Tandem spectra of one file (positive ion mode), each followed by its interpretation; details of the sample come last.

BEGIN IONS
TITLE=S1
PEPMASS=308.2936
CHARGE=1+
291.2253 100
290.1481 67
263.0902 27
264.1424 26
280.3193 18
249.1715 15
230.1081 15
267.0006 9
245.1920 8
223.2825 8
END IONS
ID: Unassigned. Retention time: 34.0 min.

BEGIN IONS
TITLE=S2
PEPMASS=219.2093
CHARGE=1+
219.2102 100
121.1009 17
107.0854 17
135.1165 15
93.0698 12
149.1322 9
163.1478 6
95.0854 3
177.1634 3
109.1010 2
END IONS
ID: Composition C16H27+; not identified further. Retention time: 21.0 min.
Fragment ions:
- 219.2102 = C16H27+ precursor
- 177.1634 = C13H21+
- 163.1478 = C12H19+
- 149.1322 = C11H17+
- 135.1165 = C10H15+
- 121.1009 = C9H13+
- 109.1010 = C8H13+
- 107.0854 = C8H11+
- 95.0854 = C7H11+
- 93.0698 = C7H9+

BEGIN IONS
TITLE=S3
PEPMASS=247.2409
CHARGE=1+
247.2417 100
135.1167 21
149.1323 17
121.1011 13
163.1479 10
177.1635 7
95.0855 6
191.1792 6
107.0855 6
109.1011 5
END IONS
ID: Composition C18H31+; not identified further. Retention time: 23.9 min.
Fragment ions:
- 247.2417 = C18H31+ precursor
- 191.1792 = C14H23+
- 177.1635 = C13H21+
- 163.1479 = C12H19+
- 149.1323 = C11H17+
- 135.1167 = C10H15+
- 121.1011 = C9H13+
- 109.1011 = C8H13+
- 107.0855 = C8H11+
- 95.0855 = C7H11+

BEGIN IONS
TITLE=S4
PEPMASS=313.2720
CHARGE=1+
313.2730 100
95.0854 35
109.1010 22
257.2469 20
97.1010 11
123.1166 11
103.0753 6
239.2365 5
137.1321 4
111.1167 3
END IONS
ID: Composition C19H37O3+; not identified further. Class: Glycerolipids. Retention time: 24.7 min.
Fragment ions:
- 313.2730 = C19H37O3+ precursor
- 257.2469 = C16H33O2+
- 239.2365 = C16H31O+
- 137.1321 = C10H17+
- 123.1166 = C9H15+
- 111.1167 = C8H15+
- 109.1010 = C8H13+
- 103.0753 = C5H11O2+
- 97.1010 = C7H13+
- 95.0854 = C7H11+

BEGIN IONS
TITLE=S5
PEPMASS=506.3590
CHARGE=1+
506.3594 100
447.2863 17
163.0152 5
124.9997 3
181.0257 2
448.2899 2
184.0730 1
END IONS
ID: C26H52NO6P, seen as [M+H]+: LPC O-18:2. Double-bond position and branching are not determined. Compound class: ether lysophosphatidylcholine. Retention time: 23.1 min.
Fragment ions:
- 506.3594 = C26H53NO6P+ precursor
- 447.2863 = C23H44O6P+
- 184.0730 = C5H15NO4P+
- 181.0257 = C5H10O5P+
- 163.0152 = C5H8O4P+
- 124.9997 = C2H6O4P+

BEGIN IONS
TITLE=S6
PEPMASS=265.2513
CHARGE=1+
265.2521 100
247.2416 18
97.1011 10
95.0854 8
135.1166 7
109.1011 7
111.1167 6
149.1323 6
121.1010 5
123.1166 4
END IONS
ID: Composition C18H33O+; not identified further. Class: Fatty Acyls. Retention time: 25.2 min.
Fragment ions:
- 265.2521 = C18H33O+ precursor
- 247.2416 = C18H31+
- 149.1323 = C11H17+
- 135.1166 = C10H15+
- 123.1166 = C9H15+
- 121.1010 = C9H13+
- 111.1167 = C8H15+
- 109.1011 = C8H13+
- 97.1011 = C7H13+
- 95.0854 = C7H11+

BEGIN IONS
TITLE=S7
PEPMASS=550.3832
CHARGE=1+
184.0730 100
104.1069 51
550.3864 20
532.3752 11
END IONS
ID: [M+H]+ of LPC 20:1, C28H56NO7P (rule-based lipid annotation). Double-bond position and branching are not determined. Retention time: 23.3 min.
Fragment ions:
- 550.3864 = C28H57NO7P+ precursor
- 532.3752 = C28H55NO6P+
- 184.0730 = C5H15NO4P+
- 104.1069 = C5H14NO+

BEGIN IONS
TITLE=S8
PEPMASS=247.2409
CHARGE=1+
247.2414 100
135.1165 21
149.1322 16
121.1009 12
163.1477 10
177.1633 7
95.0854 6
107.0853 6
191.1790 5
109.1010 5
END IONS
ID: Composition C18H31+; not identified further. Retention time: 25.0 min.
Fragment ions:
- 247.2414 = C18H31+ precursor
- 191.1790 = C14H23+
- 177.1633 = C13H21+
- 163.1477 = C12H19+
- 149.1322 = C11H17+
- 135.1165 = C10H15+
- 121.1009 = C9H13+
- 109.1010 = C8H13+
- 107.0853 = C8H11+
- 95.0854 = C7H11+

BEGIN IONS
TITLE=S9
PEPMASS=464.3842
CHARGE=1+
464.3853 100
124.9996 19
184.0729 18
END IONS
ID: Composition C25H55NO4P+; not identified further. Retention time: 28.7 min.
Fragment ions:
- 464.3853 = C25H55NO4P+ precursor
- 184.0729 = C5H15NO4P+
- 124.9996 = C2H6O4P+

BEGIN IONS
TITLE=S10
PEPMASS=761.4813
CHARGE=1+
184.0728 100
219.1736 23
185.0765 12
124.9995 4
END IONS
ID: No annotation. Retention time: 30.3 min.

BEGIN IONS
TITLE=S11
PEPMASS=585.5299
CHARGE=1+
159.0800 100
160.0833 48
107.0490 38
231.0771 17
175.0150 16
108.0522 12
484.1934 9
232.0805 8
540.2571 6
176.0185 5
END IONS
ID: Composition C36H70N2NaO2+; not identified further. Another ion of the same compound would help confirm this. Retention time: 24.0 min.
Fragment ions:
- 159.0800 = C11H11O+
- 107.0490 = C7H7O+

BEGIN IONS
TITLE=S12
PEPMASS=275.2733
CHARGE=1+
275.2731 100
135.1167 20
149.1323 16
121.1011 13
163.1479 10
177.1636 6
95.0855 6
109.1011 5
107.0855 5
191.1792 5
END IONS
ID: Composition C20H35+; not identified further. Class: Unsaturated hydrocarbons. Retention time: 29.6 min.
Fragment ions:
- 275.2731 = C20H35+ precursor
- 191.1792 = C14H23+
- 177.1636 = C13H21+
- 163.1479 = C12H19+
- 149.1323 = C11H17+
- 135.1167 = C10H15+
- 121.1011 = C9H13+
- 109.1011 = C8H13+
- 107.0855 = C8H11+
- 95.0855 = C7H11+

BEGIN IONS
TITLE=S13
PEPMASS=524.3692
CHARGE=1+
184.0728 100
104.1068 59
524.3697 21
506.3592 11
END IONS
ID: [M+H]+ of LPC 18:0, C26H54NO7P (rule-based lipid annotation). The spectrum gives chain length, not branching or attachment site. Retention time: 22.9 min.
Fragment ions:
- 524.3697 = C26H55NO7P+ precursor
- 506.3592 = C26H53NO6P+
- 184.0728 = C5H15NO4P+
- 104.1068 = C5H14NO+

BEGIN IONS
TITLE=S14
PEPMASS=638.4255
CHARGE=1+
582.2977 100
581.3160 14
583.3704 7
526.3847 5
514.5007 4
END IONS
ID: Unassigned. Retention time: 25.1 min.

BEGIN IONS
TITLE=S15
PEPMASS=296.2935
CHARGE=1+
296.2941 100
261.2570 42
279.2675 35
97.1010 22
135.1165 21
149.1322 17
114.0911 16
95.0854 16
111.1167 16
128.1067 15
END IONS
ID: Composition C19H38NO+; not identified further. Retention time: 26.5 min.
Fragment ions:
- 296.2941 = C19H38NO+ precursor
- 279.2675 = C19H35O+
- 261.2570 = C19H33+
- 149.1322 = C11H17+
- 135.1165 = C10H15+
- 128.1067 = C7H14NO+
- 114.0911 = C6H12NO+
- 111.1167 = C8H15+
- 97.1010 = C7H13+
- 95.0854 = C7H11+

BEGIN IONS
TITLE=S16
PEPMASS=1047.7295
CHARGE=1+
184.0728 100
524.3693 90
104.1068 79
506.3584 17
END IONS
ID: Composition C52H109N2O14P2+; not identified further. Class: Glycerophospholipids. Retention time: 23.0 min.
Fragment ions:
- 506.3584 = C26H53NO6P+
- 184.0728 = C5H15NO4P+
- 104.1068 = C5H14NO+

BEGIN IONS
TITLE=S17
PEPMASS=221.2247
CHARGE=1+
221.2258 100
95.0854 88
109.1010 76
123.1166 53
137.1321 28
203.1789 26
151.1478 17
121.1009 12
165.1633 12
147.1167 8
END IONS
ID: Composition C16H29+; not identified further. Retention time: 21.1 min.
Fragment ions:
- 221.2258 = C16H29+ precursor
- 165.1633 = C12H21+
- 151.1478 = C11H19+
- 137.1321 = C10H17+
- 123.1166 = C9H15+
- 121.1009 = C9H13+
- 109.1010 = C8H13+
- 95.0854 = C7H11+

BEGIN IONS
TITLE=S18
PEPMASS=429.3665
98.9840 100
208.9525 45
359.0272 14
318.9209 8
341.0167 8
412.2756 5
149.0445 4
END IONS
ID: No annotation. Retention time: 32.8 min.

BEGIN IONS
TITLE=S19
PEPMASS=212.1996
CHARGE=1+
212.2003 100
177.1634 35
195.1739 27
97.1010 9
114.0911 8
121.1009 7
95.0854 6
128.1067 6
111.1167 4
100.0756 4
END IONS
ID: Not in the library, but it fragments like delta-Tridecalactone (CCCCCCCCC1CCCC(=O)O1) offset by -0.9840 = +HN -O. (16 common, 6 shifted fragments) Likely C13H25NO, observed as [M+H]+. Likely change: O replaced by NH (such as acid to amide). Treat the relationship as a lead only. Retention time: 24.1 min.
Fragment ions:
- 212.2003 = C13H26NO+ precursor
- 195.1739 = C13H23O+
- 177.1634 = C13H21+
- 128.1067 = C7H14NO+
- 114.0911 = C6H12NO+
- 111.1167 = C8H15+
- 100.0756 = C5H10NO+
- 97.1010 = C7H13+
- 95.0854 = C7H11+

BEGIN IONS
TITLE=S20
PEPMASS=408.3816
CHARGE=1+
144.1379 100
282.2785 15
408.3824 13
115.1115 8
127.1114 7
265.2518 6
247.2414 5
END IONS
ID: Composition C26H50NO2+; not identified further. Retention time: 33.9 min.
Fragment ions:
- 408.3824 = C26H50NO2+ precursor
- 282.2785 = C18H36NO+
- 265.2518 = C18H33O+
- 247.2414 = C18H31+
- 144.1379 = C8H18NO+
- 127.1114 = C8H15O+
- 115.1115 = C7H15O+

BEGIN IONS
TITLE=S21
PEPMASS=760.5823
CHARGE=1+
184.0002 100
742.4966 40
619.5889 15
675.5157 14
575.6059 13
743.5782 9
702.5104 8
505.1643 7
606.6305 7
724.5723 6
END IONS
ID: Composition C42H83NO8P+; not identified further. Class: Glycerophospholipids. Retention time: 32.2 min.
Fragment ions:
- 184.0002 = C3H7NO6P+

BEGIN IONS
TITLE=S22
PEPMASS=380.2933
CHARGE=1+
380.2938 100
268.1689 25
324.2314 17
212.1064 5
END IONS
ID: Likely formula C26H37NO ([M+H]+, ion C26H38NO+). Retention time: 26.4 min.
Fragment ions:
- 380.2938 = C26H38NO+ precursor
- 324.2314 = C22H30NO+
- 268.1689 = C18H22NO+
- 212.1064 = C14H14NO+
Chance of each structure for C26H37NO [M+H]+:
- 2-phenyl-N-(2,4,6-tritert-butylphenyl)acetamide, CC(C)(C)c1cc(C(C)(C)C)c(NC(=O)Cc2ccccc2)c(C(C)(C)C)c1 (0.22)
- Cc1ccc(C(=O)Nc2c(C(C)(C)C)cc(C(C)(C)C)cc2C(C)(C)C)cc1 (in silico) (0.04)
- not listed (0.74)

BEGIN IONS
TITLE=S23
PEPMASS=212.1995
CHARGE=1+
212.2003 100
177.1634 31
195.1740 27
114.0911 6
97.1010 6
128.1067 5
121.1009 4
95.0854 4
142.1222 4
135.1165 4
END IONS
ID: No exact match. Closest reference: delta-Tridecalactone, CCCCCCCCC1CCCC(=O)O1 ([M+H]+ 213.1849), shifted by -0.9840 (+HN -O). (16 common, 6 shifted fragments) Formula C13H25NO, [M+H]+. Likely change: O replaced by NH (such as acid to amide). The formula is firmer than the structure. Retention time: 21.0 min.
Fragment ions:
- 212.2003 = C13H26NO+ precursor
- 195.1740 = C13H23O+
- 177.1634 = C13H21+
- 142.1222 = C8H16NO+
- 135.1165 = C10H15+
- 128.1067 = C7H14NO+
- 114.0911 = C6H12NO+
- 97.1010 = C7H13+
- 95.0854 = C7H11+

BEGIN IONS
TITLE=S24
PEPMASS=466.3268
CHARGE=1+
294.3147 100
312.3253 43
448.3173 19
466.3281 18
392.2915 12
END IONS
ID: Likely formula C23H48NO6P ([M+H]+, ion C23H49NO6P+). Class: Glycerophospholipids. Retention time: 25.6 min.
Fragment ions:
- 466.3281 = C23H49NO6P+ precursor
- 448.3173 = C23H47NO5P+
- 392.2915 = C20H43NO4P+
- 312.3253 = C20H42NO+
- 294.3147 = C20H40N+

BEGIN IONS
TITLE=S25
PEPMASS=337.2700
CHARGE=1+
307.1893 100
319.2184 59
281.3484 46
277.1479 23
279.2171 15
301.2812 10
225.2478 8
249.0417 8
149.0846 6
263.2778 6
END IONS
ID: Not annotated. Retention time: 28.3 min.

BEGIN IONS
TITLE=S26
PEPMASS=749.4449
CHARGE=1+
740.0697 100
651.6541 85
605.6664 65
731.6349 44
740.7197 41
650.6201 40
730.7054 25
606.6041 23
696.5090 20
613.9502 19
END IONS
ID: Not annotated. Retention time: 25.9 min.

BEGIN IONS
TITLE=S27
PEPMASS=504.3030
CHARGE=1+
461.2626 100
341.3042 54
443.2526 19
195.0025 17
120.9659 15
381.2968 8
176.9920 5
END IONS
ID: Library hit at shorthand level: LPE 18:0 | C23H48NO7P | [M+Na]+. (lysophosphatidylethanolamine). Retention time: 23.6 min.
Fragment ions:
- 461.2626 = C21H43NaO7P+
- 443.2526 = C21H41NaO6P+
- 381.2968 = C21H42NaO4+
- 341.3042 = C21H41O3+
- 195.0025 = C3H9NaO6P+
- 176.9920 = C3H7NaO5P+

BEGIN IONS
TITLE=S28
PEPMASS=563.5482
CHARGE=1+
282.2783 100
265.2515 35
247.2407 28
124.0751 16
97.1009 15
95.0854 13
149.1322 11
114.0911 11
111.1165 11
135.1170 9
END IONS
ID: Composition C36H71N2O2+; not identified further. Class: Fatty Acyls. Retention time: 23.9 min.
Fragment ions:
- 282.2783 = C18H36NO+
- 265.2515 = C18H33O+
- 247.2407 = C18H31+
- 149.1322 = C11H17+
- 135.1170 = C10H15+
- 124.0751 = C7H10NO+
- 114.0911 = C6H12NO+
- 111.1165 = C8H15+
- 97.1009 = C7H13+
- 95.0854 = C7H11+

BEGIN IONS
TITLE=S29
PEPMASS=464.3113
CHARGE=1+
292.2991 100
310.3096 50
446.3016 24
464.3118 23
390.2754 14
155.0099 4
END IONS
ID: Lipid LPE O-18:2 (C23H46NO6P, [M+H]+); chains and positions are not fixed. Retention time: 21.6 min.
Fragment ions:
- 464.3118 = C23H47NO6P+ precursor
- 446.3016 = C23H45NO5P+
- 390.2754 = C20H41NO4P+
- 310.3096 = C20H40NO+
- 292.2991 = C20H38N+
- 155.0099 = C3H8O5P+

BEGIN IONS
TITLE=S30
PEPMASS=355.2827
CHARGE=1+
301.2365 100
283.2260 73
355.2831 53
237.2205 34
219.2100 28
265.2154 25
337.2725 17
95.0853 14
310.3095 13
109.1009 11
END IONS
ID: Composition C21H39O4+; not identified further. Retention time: 28.0 min.
Fragment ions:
- 355.2831 = C21H39O4+ precursor
- 337.2725 = C21H37O3+
- 301.2365 = C17H33O4+
- 283.2260 = C17H31O3+
- 265.2154 = C17H29O2+
- 237.2205 = C16H29O+
- 219.2100 = C16H27+
- 109.1009 = C8H13+
- 95.0853 = C7H11+
Chance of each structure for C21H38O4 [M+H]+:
- 1,6-dioxacyclotricosane-7,23-dione, O=C1CCCCCCCCCCCCCCCC(=O)OCCCCO1 (0.25)
- not listed (0.75)

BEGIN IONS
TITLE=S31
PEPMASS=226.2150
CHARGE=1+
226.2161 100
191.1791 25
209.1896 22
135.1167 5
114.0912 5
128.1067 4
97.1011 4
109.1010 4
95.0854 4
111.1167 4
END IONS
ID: Composition C14H28NO+; not identified further. Class: Fatty Acyls. Retention time: 24.1 min.
Fragment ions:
- 226.2161 = C14H28NO+ precursor
- 209.1896 = C14H25O+
- 191.1791 = C14H23+
- 128.1067 = C7H14NO+
- 114.0912 = C6H12NO+
- 111.1167 = C8H15+
- 109.1010 = C8H13+
- 97.1011 = C7H13+
- 95.0854 = C7H11+

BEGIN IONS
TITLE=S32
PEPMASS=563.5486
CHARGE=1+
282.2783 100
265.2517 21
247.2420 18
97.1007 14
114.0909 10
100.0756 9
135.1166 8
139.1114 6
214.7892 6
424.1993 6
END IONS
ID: Composition C36H71N2O2+; not identified further. Class: Fatty Acyls. Retention time: 25.5 min.
Fragment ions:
- 282.2783 = C18H36NO+
- 265.2517 = C18H33O+
- 247.2420 = C18H31+
- 139.1114 = C9H15O+
- 135.1166 = C10H15+
- 114.0909 = C6H12NO+
- 100.0756 = C5H10NO+
- 97.1007 = C7H13+

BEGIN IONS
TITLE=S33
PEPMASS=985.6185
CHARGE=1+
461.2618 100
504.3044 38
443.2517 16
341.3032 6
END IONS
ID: Composition C46H96N2NaO14P2+; not identified further. Class: Glycerophospholipids. Retention time: 23.7 min.
Fragment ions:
- 504.3044 = C23H48NNaO7P+
- 341.3032 = C21H41O3+

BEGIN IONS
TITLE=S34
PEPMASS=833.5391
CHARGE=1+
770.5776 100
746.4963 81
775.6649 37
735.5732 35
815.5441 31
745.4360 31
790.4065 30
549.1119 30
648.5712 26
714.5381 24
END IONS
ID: Unknown. Retention time: 34.1 min.

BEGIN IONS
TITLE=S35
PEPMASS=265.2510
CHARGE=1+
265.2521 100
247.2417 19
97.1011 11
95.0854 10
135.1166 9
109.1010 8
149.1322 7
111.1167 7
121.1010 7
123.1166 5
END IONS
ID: Composition C18H33O+; not identified further. Class: Fatty Acyls. Retention time: 23.6 min.
Fragment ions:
- 265.2521 = C18H33O+ precursor
- 247.2417 = C18H31+
- 149.1322 = C11H17+
- 135.1166 = C10H15+
- 123.1166 = C9H15+
- 121.1010 = C9H13+
- 111.1167 = C8H15+
- 109.1010 = C8H13+
- 97.1011 = C7H13+
- 95.0854 = C7H11+

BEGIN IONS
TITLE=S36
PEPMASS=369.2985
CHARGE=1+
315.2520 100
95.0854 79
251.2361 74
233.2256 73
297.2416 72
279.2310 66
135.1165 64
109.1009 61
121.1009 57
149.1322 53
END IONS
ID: Composition C22H41O4+; not identified further. Retention time: 30.9 min.
Fragment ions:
- 315.2520 = C18H35O4+
- 297.2416 = C18H33O3+
- 279.2310 = C18H31O2+
- 251.2361 = C17H31O+
- 233.2256 = C17H29+
- 149.1322 = C11H17+
- 135.1165 = C10H15+
- 121.1009 = C9H13+
- 109.1009 = C8H13+
- 95.0854 = C7H11+

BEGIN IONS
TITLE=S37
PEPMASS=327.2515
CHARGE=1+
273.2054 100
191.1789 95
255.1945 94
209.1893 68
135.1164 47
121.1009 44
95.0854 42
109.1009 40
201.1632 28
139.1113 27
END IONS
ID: Likely formula C19H34O4 ([M+H]+, ion C19H35O4+). Retention time: 22.9 min.
Fragment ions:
- 273.2054 = C15H29O4+
- 255.1945 = C15H27O3+
- 209.1893 = C14H25O+
- 191.1789 = C14H23+
- 139.1113 = C9H15O+
- 135.1164 = C10H15+
- 121.1009 = C9H13+
- 109.1009 = C8H13+
- 95.0854 = C7H11+
Chance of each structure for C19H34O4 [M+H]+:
- 1,6-dioxacyclohenicosane-7,21-dione, O=C1CCCCCCCCCCCCCC(=O)OCCCCO1 (0.48)
- not listed (0.52)

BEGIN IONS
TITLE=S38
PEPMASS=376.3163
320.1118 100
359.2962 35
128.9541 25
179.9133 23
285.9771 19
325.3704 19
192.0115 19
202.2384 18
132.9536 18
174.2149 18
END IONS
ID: No annotation. Retention time: 21.3 min.

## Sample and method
Sample origin: Mus musculus
MS platform: LTQ Orbitrap Velos
Preparation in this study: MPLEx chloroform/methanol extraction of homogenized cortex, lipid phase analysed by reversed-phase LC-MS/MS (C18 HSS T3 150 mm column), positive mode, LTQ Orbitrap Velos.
Time: 4 days
Method: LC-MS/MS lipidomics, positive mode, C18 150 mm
Material: brain cortex
Strain: C57BL/6J
Treatment: wild-type West Nile virus
Extract: MPLEx chloroform/methanol, lipid phase
Study: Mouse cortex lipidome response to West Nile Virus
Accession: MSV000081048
